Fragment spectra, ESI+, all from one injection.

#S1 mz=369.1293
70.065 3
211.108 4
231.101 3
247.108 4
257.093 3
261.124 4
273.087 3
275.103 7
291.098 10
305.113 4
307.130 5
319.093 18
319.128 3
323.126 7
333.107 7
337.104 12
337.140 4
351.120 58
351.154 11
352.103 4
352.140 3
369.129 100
Ion C16H21N2O8+, likely [M+H]+ of C16H20N2O8; structure open. Confidence 0.82. RT 437 s.
Fragment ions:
369.129 C16H21N2O8+ (precursor)
352.103 C16H18NO8+ (loss of NH3)
351.120 C16H19N2O7+ (loss of H2O)
337.104 C15H17N2O7+ (loss of CH4O)
319.093 C15H15N2O6+ (loss of CH6O2)
307.130 C15H19N2O5+ (loss of CH2O3)
305.113 C15H17N2O5+ (loss of CH2O2 + H2O)
291.098 C14H15N2O5+ (loss of C2H6O3)
275.103 C14H15N2O4+ (loss of C2H6O4)
273.087 C14H13N2O4+ (loss of C2H8O4)
261.124 C14H17N2O3+
257.093 C14H13N2O3+
247.108 C13H15N2O3+
231.101 C14H15O3+
211.108 C10H15N2O3+
70.065 C4H8N+

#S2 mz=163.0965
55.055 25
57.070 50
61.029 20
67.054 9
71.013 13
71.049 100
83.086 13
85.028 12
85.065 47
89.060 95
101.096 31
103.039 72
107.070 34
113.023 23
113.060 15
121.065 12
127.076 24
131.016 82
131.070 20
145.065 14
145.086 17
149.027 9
Ion C7H15O4+, likely [M+H]+ of C7H14O4; structure open. Confidence 0.97. RT 437 s.
Fragment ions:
145.086 C7H13O3+ (loss of H2O)
131.070 C6H11O3+ (loss of CH4O)
127.076 C7H11O2+ (loss of 2 H2O)
113.060 C6H9O2+ (loss of CH6O2)
107.070 C4H11O3+ (loss of C3H4O)
103.039 C4H7O3+ (loss of C3H8O)
101.096 C6H13O+ (loss of CH2O3)
89.060 C4H9O2+ (loss of C3H6O2)
85.065 C5H9O+ (loss of C2H6O3)
85.028 C4H5O2+ (loss of C3H10O2)
83.086 C6H11+ (loss of CH4O4)
71.049 C4H7O+ (loss of C3H8O3)
71.013 C3H3O2+ (loss of C4H12O2)
67.054 C5H7+ (loss of C2H8O4)
61.029 C2H5O2+
57.070 C4H9+
55.055 C4H7+

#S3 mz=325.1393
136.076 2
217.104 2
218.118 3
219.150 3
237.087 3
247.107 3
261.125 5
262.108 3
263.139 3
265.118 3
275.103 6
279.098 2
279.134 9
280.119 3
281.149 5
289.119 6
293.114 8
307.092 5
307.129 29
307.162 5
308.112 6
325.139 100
Ion formula C15H21N2O6+; adduct and structure open. Confidence 0.99. RT 437 s.
Fragment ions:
325.139 C15H21N2O6+ (precursor)
308.112 C15H18NO6+ (loss of NH3)
307.129 C15H19N2O5+ (loss of H2O)
293.114 C14H17N2O5+ (loss of CH4O)
289.119 C15H17N2O4+ (loss of 2 H2O)
281.149 C14H21N2O4+ (loss of CO2)
280.119 C14H18NO5+ (loss of CH3NO)
279.134 C14H19N2O4+ (loss of CH2O2)
279.098 C13H15N2O5+ (loss of C2H6O)
275.103 C14H15N2O4+ (loss of CH6O2)
265.118 C13H17N2O4+ (loss of C2H4O2)
263.139 C14H19N2O3+ (loss of CH2O3)
262.108 C14H16NO4+ (loss of CH5NO2)
261.125 C14H17N2O3+ (loss of CH2O2 + H2O)
247.107 C13H15N2O3+ (loss of C2H6O3)
237.087 C11H13N2O4+ (loss of C4H8O2)
219.150 C13H19N2O+
218.118 C13H16NO2+
136.076 C8H10NO+

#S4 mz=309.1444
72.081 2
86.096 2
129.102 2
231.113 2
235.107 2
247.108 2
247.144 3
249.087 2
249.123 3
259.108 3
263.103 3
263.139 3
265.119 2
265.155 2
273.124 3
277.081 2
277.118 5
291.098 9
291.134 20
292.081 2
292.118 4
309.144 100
Ion formula C15H21N2O5+; adduct and structure open. Confidence 1.00. RT 438 s.
Fragment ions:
309.144 C15H21N2O5+ (precursor)
292.118 C15H18NO5+ (loss of NH3)
291.134 C15H19N2O4+ (loss of H2O)
277.118 C14H17N2O4+ (loss of CH4O)
273.124 C15H17N2O3+ (loss of 2 H2O)
265.155 C14H21N2O3+ (loss of CO2)
265.119 C13H17N2O4+ (loss of C2H4O)
263.139 C14H19N2O3+ (loss of CH2O2)
263.103 C13H15N2O4+ (loss of C2H6O)
259.108 C14H15N2O3+ (loss of CH6O2)
249.123 C13H17N2O3+ (loss of C2H4O2)
249.087 C12H13N2O4+ (loss of C3H8O)
247.144 C14H19N2O2+ (loss of CH2O3)
247.108 C13H15N2O3+ (loss of C2H6O2)
235.107 C12H15N2O3+ (loss of C3H6O2)
231.113 C13H15N2O2+ (loss of C2H6O3)
129.102 C6H13N2O+
86.096 C5H12N+
72.081 C4H10N+

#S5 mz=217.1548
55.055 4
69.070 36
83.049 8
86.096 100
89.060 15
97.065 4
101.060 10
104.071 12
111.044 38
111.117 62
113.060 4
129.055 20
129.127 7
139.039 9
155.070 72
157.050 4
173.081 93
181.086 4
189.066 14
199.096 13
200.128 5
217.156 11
Ion C10H21N2O3+, likely [M+H]+ of C10H20N2O3; structure open. Confidence 0.99. RT 439 s.
Fragment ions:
217.156 C10H21N2O3+ (precursor)
200.128 C10H18NO3+ (loss of NH3)
129.127 C8H17O+ (loss of C2H4N2O2)
129.055 C6H9O3+ (loss of C4H12N2)
113.060 C6H9O2+
111.117 C8H15+
111.044 C6H7O2+
104.071 C4H10NO2+
101.060 C5H9O2+
89.060 C4H9O2+
86.096 C5H12N+
83.049 C5H7O+
69.070 C5H9+

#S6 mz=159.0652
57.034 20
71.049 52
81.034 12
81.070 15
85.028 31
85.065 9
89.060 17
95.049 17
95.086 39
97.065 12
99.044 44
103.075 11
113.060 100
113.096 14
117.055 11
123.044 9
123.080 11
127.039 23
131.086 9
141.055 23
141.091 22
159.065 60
Ion C7H11O4+, likely [M+H]+ of C7H10O4; structure open. Confidence 0.88. RT 440 s.
Fragment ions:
159.065 C7H11O4+ (precursor)
141.055 C7H9O3+ (loss of H2O)
127.039 C6H7O3+ (loss of CH4O)
123.044 C7H7O2+ (loss of 2 H2O)
117.055 C5H9O3+ (loss of C2H2O)
113.060 C6H9O2+ (loss of CH2O2)
103.075 C5H11O2+ (loss of C2O2)
99.044 C5H7O2+ (loss of C2H4O2)
97.065 C6H9O+ (loss of CH2O3)
95.049 C6H7O+ (loss of CH2O2 + H2O)
89.060 C4H9O2+ (loss of C3H2O2)
85.065 C5H9O+ (loss of C2H2O3)
85.028 C4H5O2+ (loss of C3H6O2)
81.070 C6H9+ (loss of CH2O4)
81.034 C5H5O+ (loss of C2H6O3)
71.049 C4H7O+ (loss of C3H4O3)
57.034 C3H5O+

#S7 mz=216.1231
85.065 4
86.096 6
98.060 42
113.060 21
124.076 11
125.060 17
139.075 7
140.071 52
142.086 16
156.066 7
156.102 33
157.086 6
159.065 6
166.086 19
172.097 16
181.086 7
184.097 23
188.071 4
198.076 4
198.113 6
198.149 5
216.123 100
Ion formula C10H18NO4+; adduct and structure open. Confidence 1.00. RT 441 s.
Fragment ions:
216.123 C10H18NO4+ (precursor)
198.113 C10H16NO3+ (loss of H2O)
184.097 C9H14NO3+ (loss of CH4O)
181.086 C10H13O3+ (loss of H2O + NH3)
172.097 C8H14NO3+ (loss of C2H4O)
166.086 C9H12NO2+ (loss of CH6O2)
159.065 C7H11O4+ (loss of C3H7N)
157.086 C8H13O3+ (loss of C2H5NO)
156.102 C8H14NO2+ (loss of C2H4O2)
156.066 C7H10NO3+ (loss of C3H8O)
142.086 C7H12NO2+ (loss of C3H6O2)
140.071 C7H10NO2+ (loss of C3H8O2)
139.075 C8H11O2+ (loss of C2H7NO2)
125.060 C7H9O2+ (loss of C3H9NO2)
124.076 C7H10NO+ (loss of C3H8O3)
113.060 C6H9O2+
98.060 C5H8NO+
86.096 C5H12N+
85.065 C5H9O+

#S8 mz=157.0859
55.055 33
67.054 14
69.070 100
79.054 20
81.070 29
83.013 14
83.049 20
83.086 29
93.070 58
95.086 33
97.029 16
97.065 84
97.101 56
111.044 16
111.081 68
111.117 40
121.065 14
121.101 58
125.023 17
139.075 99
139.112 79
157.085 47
Ion formula C8H13O3+; adduct and structure open. Confidence 0.99. RT 442 s.
Fragment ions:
157.085 C8H13O3+ (precursor)
139.075 C8H11O2+ (loss of H2O)
121.065 C8H9O+ (loss of 2 H2O)
111.081 C7H11O+ (loss of CH2O2)
111.044 C6H7O2+ (loss of C2H6O)
97.065 C6H9O+ (loss of C2H4O2)
97.029 C5H5O2+ (loss of C3H8O)
95.086 C7H11+ (loss of CH2O3)
93.070 C7H9+ (loss of CH2O2 + H2O)
83.086 C6H11+ (loss of C2H2O3)
83.049 C5H7O+ (loss of C3H6O2)
83.013 C4H3O2+ (loss of C4H10O)
81.070 C6H9+ (loss of C2H4O3)
79.054 C6H7+ (loss of C2H6O3)
69.070 C5H9+ (loss of C3H4O3)
67.054 C5H7+ (loss of C3H6O3)
55.055 C4H7+

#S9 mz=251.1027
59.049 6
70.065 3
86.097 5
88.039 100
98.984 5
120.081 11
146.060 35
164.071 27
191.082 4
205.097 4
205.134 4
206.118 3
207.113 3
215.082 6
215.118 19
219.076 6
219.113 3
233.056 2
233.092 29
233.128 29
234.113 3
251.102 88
Ion formula C12H15N2O4+; adduct and structure open. Confidence 0.99. RT 443 s.
Fragment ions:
251.102 C12H15N2O4+ (precursor)
233.092 C12H13N2O3+ (loss of H2O)
219.076 C11H11N2O3+ (loss of CH4O)
215.082 C12H11N2O2+ (loss of 2 H2O)
191.082 C10H11N2O2+ (loss of C2H4O2)
164.071 C9H10NO2+ (loss of C3H5NO2)
146.060 C9H8NO+
120.081 C8H10N+
88.039 C3H6NO2+
59.049 C3H7O+

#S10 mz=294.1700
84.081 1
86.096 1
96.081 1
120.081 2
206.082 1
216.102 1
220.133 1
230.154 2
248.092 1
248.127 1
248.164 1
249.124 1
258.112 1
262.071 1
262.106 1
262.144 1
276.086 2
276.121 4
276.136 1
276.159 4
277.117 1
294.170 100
Ion formula C16H24NO4+; adduct and structure open. Confidence 1.00. RT 444 s.
Fragment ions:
294.170 C16H24NO4+ (precursor)
276.159 C16H22NO3+ (loss of H2O)
276.136 C16H20O4+•
262.144 C15H20NO3+ (loss of CH4O)
248.164 C15H22NO2+ (loss of CH2O2)
248.127 C14H18NO3+ (loss of C2H6O)
230.154 C15H20NO+ (loss of CH2O2 + H2O)
220.133 C13H18NO2+ (loss of C3H6O2)
216.102 C13H14NO2+ (loss of C3H10O2)
206.082 C11H12NO3+ (loss of C5H12O)
120.081 C8H10N+
96.081 C6H10N+
86.096 C5H12N+
84.081 C5H10N+

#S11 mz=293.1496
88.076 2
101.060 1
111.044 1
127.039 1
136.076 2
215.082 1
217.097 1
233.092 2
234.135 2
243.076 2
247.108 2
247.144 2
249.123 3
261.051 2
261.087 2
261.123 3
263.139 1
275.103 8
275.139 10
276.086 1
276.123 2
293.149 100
Ion formula C15H21N2O4+; adduct and structure open. Confidence 0.97. RT 444 s.
Fragment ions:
293.149 C15H21N2O4+ (precursor)
276.123 C15H18NO4+ (loss of NH3)
275.139 C15H19N2O3+ (loss of H2O)
263.139 C14H19N2O3+ (loss of CH2O)
261.123 C14H17N2O3+ (loss of CH4O)
249.123 C13H17N2O3+ (loss of C2H4O)
247.144 C14H19N2O2+ (loss of CH2O2)
247.108 C13H15N2O3+ (loss of C2H6O)
233.092 C12H13N2O3+ (loss of C3H8O)
217.097 C12H13N2O2+ (loss of C3H8O2)
215.082 C12H11N2O2+ (loss of C3H10O2)
136.076 C8H10NO+
127.039 C6H7O3+
111.044 C6H7O2+
101.060 C5H9O2+
88.076 C4H10NO+

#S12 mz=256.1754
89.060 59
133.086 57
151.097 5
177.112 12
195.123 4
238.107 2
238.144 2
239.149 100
[M+NH4]+ of C10H22O6: pentaethylene glycol, OCCOCCOCCOCCOCCO. Confidence 0.91. RT 444 s.
Structure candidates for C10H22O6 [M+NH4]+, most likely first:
pentaethylene glycol, OCCOCCOCCOCCOCCO: 0.91
other: 0.09
Fragment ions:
239.149 C10H23O6+ (loss of NH3)
177.112 C8H17O4+ from *CCOCCOCCOCCO
151.097 C6H15O4+ from *OCCOCCOCCO
133.086 C6H13O3+ from *CCOCCOCCO
89.060 C4H9O2+ from *CCOCCO

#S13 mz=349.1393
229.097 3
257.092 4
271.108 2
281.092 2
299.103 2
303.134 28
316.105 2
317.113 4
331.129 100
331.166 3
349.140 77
Ion C17H21N2O6+, likely [M+H]+ of C17H20N2O6; structure open. Confidence 0.93. RT 444 s.
Fragment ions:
349.140 C17H21N2O6+ (precursor)
331.129 C17H19N2O5+ (loss of H2O)
303.134 C16H19N2O4+ (loss of CH2O2)

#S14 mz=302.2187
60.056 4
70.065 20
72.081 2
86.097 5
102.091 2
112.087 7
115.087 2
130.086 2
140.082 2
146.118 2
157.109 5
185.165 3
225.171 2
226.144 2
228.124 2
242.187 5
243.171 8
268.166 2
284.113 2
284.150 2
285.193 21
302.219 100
Ion C13H28N5O3+, likely [M+H]+ of C13H27N5O3; structure open. Confidence 0.96. RT 445 s.
Fragment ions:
302.219 C13H28N5O3+ (precursor)
285.193 C13H25N4O3+ (loss of NH3)
243.171 C12H23N2O3+ (loss of CH5N3)
242.187 C12H24N3O2+ (loss of CH4N2O)
225.171 C11H21N4O+ (loss of C2H7NO2)
185.165 C10H21N2O+
157.109 C6H13N4O+
146.118 C7H16NO2+
140.082 C6H10N3O+
130.086 C6H12NO2+
115.087 C5H11N2O+
112.087 C5H10N3+
102.091 C5H12NO+
86.097 C5H12N+
72.081 C4H10N+
70.065 C4H8N+

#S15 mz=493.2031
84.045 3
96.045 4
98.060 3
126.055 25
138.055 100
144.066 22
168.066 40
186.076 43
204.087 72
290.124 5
Ion C20H33N2O12+, likely [M+H]+ of C20H32N2O12; structure open. Class: Organooxygen compounds. Confidence 0.93. RT 445 s.
Fragment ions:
290.124 C12H20NO7+
204.087 C8H14NO5+
186.076 C8H12NO4+
168.066 C8H10NO3+
144.066 C6H10NO3+
138.055 C7H8NO2+
126.055 C6H8NO2+

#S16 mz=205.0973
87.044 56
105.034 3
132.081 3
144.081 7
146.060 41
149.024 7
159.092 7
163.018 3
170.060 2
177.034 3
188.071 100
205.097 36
[M+H]+ of C11H12N2O2. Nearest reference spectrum Tryptophan, NC(Cc1c[nH]c2ccccc12)C(=O)O; the fit is partial, so an isomer is as likely. The isomer O=C(O)CNCc1c[nH]c2ccccc12 fits about as well. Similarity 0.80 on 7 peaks. RT 446 s.
Fragment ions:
205.097 C11H13N2O2+ (precursor)
188.071 C11H10NO2+ (loss of NH3)
170.060 C11H8NO+ (loss of H2O + NH3)
159.092 C10H11N2+ (loss of CH2O2)
146.060 C9H8NO+ (loss of C2H5NO)
144.081 C10H10N+ (loss of CH3NO2)
132.081 C9H10N+ (loss of C2H3NO2)

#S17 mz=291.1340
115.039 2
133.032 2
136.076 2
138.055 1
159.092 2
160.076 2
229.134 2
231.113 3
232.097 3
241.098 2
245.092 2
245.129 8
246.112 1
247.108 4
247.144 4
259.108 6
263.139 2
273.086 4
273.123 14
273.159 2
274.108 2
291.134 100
Ion formula C15H19N2O4+; adduct and structure open. Confidence 0.98. RT 447 s.
Fragment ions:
291.134 C15H19N2O4+ (precursor)
274.108 C15H16NO4+ (loss of NH3)
273.123 C15H17N2O3+ (loss of H2O)
263.139 C14H19N2O3+ (loss of CO)
259.108 C14H15N2O3+ (loss of CH4O)
247.144 C14H19N2O2+ (loss of CO2)
247.108 C13H15N2O3+ (loss of C2H4O)
246.112 C14H16NO3+ (loss of CH3NO)
245.129 C14H17N2O2+ (loss of CH2O2)
245.092 C13H13N2O3+ (loss of C2H6O)
241.098 C14H13N2O2+ (loss of CH6O2)
232.097 C13H14NO3+ (loss of C2H5NO)
231.113 C13H15N2O2+ (loss of C2H4O2)
229.134 C14H17N2O+ (loss of CH2O3)
160.076 C10H10NO+
159.092 C10H11N2+
138.055 C7H8NO2+
136.076 C8H10NO+
115.039 C5H7O3+

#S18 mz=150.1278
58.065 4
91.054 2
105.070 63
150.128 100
Ion formula C10H16N+; adduct and structure open. Confidence 1.00. RT 447 s.
Fragment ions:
150.128 C10H16N+ (precursor)
105.070 C8H9+ (loss of C2H7N)
58.065 C3H8N+ (loss of C7H8)

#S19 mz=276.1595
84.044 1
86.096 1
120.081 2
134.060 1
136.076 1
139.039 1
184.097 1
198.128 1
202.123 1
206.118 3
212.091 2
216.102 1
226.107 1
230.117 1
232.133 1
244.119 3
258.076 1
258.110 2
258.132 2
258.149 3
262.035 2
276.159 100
Ion formula C16H22NO3+; adduct and structure open. Confidence 0.99. RT 447 s.
Fragment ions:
276.159 C16H22NO3+ (precursor)
258.149 C16H20NO2+ (loss of H2O)
232.133 C14H18NO2+ (loss of C2H4O)
230.117 C14H16NO2+ (loss of C2H6O)
216.102 C13H14NO2+ (loss of C3H8O)
206.118 C12H16NO2+ (loss of C4H6O)
202.123 C13H16NO+ (loss of C3H6O2)
198.128 C14H16N+ (loss of C2H6O3)
184.097 C9H14NO3+ (loss of C7H8)
139.039 C7H7O3+
136.076 C8H10NO+
134.060 C8H8NO+
120.081 C8H10N+
86.096 C5H12N+
84.044 C4H6NO+

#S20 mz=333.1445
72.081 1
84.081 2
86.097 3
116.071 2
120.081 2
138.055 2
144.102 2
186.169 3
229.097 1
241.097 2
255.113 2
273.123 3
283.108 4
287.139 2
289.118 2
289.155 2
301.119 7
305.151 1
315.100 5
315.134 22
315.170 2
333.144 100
Ion C17H21N2O5+, likely [M+H]+ of C17H20N2O5; structure open. Confidence 0.80. RT 448 s.
Fragment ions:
333.144 C17H21N2O5+ (precursor)
315.134 C17H19N2O4+ (loss of H2O)
305.151 C16H21N2O4+ (loss of CO)
301.119 C16H17N2O4+ (loss of CH4O)
289.155 C16H21N2O3+ (loss of CO2)
289.118 C15H17N2O4+ (loss of C2H4O)
287.139 C16H19N2O3+ (loss of CH2O2)
283.108 C16H15N2O3+ (loss of CH6O2)
273.123 C15H17N2O3+ (loss of C2H4O2)
255.113 C15H15N2O2+ (loss of C2H6O3)
241.097 C14H13N2O2+ (loss of C3H8O3)
229.097 C13H13N2O2+
144.102 C7H14NO2+
138.055 C7H8NO2+
120.081 C8H10N+
116.071 C5H10NO2+
86.097 C5H12N+
84.081 C5H10N+
72.081 C4H10N+

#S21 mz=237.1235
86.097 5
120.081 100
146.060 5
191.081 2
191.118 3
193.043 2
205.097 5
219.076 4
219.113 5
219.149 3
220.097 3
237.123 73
Ion formula C12H17N2O3+; adduct and structure open. Confidence 1.00. RT 449 s.
Fragment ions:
237.123 C12H17N2O3+ (precursor)
219.113 C12H15N2O2+ (loss of H2O)
205.097 C11H13N2O2+ (loss of CH4O)
146.060 C9H8NO+ (loss of C3H9NO2)
120.081 C8H10N+
86.097 C5H12N+

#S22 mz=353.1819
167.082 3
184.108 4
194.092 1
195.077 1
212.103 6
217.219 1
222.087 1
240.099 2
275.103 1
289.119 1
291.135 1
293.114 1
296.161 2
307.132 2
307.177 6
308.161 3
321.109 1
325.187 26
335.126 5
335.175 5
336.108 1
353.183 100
Ion formula C16H25N4O5+; adduct and structure open. Confidence 1.00. RT 449 s.
Fragment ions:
353.183 C16H25N4O5+ (precursor)
325.187 C15H25N4O4+ (loss of CO)
308.161 C15H22N3O4+ (loss of CH3NO)
307.177 C15H23N4O3+ (loss of CH2O2)
296.161 C14H22N3O4+ (loss of C2H3NO)
293.114 C14H17N2O5+ (loss of C2H8N2)
289.119 C15H17N2O4+ (loss of CH8N2O)
275.103 C14H15N2O4+ (loss of C2H10N2O)
240.099 C10H14N3O4+
222.087 C10H12N3O3+
212.103 C9H14N3O3+
195.077 C9H11N2O3+
194.092 C9H12N3O2+
184.108 C8H14N3O2+
167.082 C8H11N2O2+

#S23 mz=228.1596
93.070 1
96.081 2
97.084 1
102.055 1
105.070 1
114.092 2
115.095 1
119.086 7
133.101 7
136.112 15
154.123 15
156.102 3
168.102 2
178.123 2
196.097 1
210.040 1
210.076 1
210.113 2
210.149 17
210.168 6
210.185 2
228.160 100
Ion C12H22NO3+, likely [M+H]+ of C12H21NO3; structure open. Confidence 0.85. RT 450 s.
Fragment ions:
228.160 C12H22NO3+ (precursor)
210.149 C12H20NO2+ (loss of H2O)
178.123 C11H16NO+ (loss of CH6O2)
168.102 C9H14NO2+ (loss of C3H8O)
156.102 C8H14NO2+ (loss of C4H8O)
154.123 C9H16NO+ (loss of C3H6O2)
136.112 C9H14N+ (loss of C3H8O3)
133.101 C10H13+ (loss of C2H9NO3)
119.086 C9H11+
114.092 C6H12NO+
105.070 C8H9+
102.055 C4H8NO2+
96.081 C6H10N+
93.070 C7H9+

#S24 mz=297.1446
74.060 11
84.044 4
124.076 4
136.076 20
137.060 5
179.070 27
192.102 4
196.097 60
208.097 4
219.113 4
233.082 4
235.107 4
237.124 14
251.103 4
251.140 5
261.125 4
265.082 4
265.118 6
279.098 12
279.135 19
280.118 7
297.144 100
Ion C14H21N2O5+, likely [M+H]+ of C14H20N2O5; structure open. Confidence 0.98. RT 451 s.
Fragment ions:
297.144 C14H21N2O5+ (precursor)
280.118 C14H18NO5+ (loss of NH3)
279.135 C14H19N2O4+ (loss of H2O)
265.118 C13H17N2O4+ (loss of CH4O)
251.140 C13H19N2O3+ (loss of CH2O2)
251.103 C12H15N2O4+ (loss of C2H6O)
237.124 C12H17N2O3+ (loss of C2H4O2)
235.107 C12H15N2O3+ (loss of C2H6O2)
233.082 C13H13O4+ (loss of CH8N2O)
219.113 C12H15N2O2+ (loss of C2H6O3)
208.097 C11H14NO3+ (loss of C3H7NO2)
196.097 C10H14NO3+
192.102 C11H14NO2+
179.070 C10H11O3+
137.060 C8H9O2+
136.076 C8H10NO+
124.076 C7H10NO+
84.044 C4H6NO+
74.060 C3H8NO+

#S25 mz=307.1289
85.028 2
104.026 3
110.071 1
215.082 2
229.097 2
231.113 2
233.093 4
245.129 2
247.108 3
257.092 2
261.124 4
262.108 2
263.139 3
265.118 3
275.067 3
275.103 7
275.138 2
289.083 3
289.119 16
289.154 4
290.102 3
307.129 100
Ion formula C15H19N2O5+; adduct and structure open. Confidence 1.00. RT 451 s.
Fragment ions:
307.129 C15H19N2O5+ (precursor)
290.102 C15H16NO5+ (loss of NH3)
289.119 C15H17N2O4+ (loss of H2O)
275.103 C14H15N2O4+ (loss of CH4O)
265.118 C13H17N2O4+ (loss of C2H2O)
263.139 C14H19N2O3+ (loss of CO2)
262.108 C14H16NO4+ (loss of CH3NO)
261.124 C14H17N2O3+ (loss of CH2O2)
257.092 C14H13N2O3+ (loss of CH6O2)
247.108 C13H15N2O3+ (loss of C2H4O2)
245.129 C14H17N2O2+ (loss of CH2O3)
233.093 C12H13N2O3+ (loss of C3H6O2)
231.113 C13H15N2O2+ (loss of C2H4O3)
229.097 C13H13N2O2+ (loss of C2H6O3)
215.082 C12H11N2O2+ (loss of C3H8O3)
104.026 C7H4O+•
85.028 C4H5O2+

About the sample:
Source given for the study: environmental samples
Preparation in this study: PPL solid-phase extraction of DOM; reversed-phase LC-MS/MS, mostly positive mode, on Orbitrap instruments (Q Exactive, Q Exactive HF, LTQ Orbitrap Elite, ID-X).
Material: algae extract 45% in marine DOM
Extract: PPL solid-phase extraction
Method: laboratory 24
Project: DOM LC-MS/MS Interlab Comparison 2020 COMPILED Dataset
